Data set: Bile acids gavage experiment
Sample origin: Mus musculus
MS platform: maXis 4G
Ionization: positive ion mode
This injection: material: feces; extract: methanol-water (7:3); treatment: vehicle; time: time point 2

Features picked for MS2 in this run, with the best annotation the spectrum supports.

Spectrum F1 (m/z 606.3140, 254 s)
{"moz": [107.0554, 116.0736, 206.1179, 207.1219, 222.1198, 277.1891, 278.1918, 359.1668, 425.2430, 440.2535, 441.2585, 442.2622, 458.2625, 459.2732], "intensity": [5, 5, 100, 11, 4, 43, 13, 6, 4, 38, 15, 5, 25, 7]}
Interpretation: Unknown.

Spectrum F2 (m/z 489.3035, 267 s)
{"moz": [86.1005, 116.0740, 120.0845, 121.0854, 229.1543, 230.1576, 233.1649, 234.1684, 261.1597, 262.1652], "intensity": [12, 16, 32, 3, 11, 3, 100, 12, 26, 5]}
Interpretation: The ion is C26H41N4O5+.
Peak assignments: 261.1597 = C15H21N2O2+ | 233.1649 = C14H21N2O+ | 229.1543 = C11H21N2O3+

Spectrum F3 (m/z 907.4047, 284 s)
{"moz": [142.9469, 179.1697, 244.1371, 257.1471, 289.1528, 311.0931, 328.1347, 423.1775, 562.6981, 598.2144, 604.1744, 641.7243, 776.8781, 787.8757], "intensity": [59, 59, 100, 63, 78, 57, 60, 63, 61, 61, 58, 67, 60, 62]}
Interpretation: Unassigned.

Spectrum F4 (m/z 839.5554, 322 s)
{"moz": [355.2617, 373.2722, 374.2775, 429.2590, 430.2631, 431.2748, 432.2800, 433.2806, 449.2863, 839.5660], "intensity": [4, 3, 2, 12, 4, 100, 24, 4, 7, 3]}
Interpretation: The ion is C48H80NaO10+.
Peak assignments: 839.5660 = C48H80NaO10+ (precursor) | 431.2748 = C33H35+ | 429.2590 = C33H33+

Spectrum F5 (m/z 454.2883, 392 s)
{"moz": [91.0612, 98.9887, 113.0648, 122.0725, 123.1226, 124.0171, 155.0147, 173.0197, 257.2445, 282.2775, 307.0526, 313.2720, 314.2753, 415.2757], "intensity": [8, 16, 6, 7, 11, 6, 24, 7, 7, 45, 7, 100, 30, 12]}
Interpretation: [M+H]+ of LPE 16:0, C21H44NO7P (rule-based lipid annotation).

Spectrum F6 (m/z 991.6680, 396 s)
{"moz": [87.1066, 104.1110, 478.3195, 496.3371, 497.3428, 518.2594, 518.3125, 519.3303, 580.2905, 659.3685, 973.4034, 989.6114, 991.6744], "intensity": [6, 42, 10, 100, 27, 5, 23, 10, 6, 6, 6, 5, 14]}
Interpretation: The ion is C48H101N2O14P2+. Likely class: Glycerophospholipids.

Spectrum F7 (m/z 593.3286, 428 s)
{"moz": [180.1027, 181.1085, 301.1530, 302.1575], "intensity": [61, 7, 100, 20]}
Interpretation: The ion is C33H45N4O6+. Likely class: Tetrapyrroles and derivatives.
Peak assignments: 301.1530 = C14H23NO6+• | 180.1027 = C10H14NO2+

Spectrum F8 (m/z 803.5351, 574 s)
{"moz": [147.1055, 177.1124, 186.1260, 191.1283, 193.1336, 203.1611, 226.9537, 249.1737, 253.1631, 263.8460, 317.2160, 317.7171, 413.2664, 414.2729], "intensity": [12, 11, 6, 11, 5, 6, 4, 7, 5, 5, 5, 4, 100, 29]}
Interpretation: The ion is C48H76NaO8+. Likely class: Steroids and steroid derivatives.
Peak assignments: 414.2729 = C24H39NaO4+• | 413.2664 = C24H38NaO4+ | 191.1283 = C9H19O4+
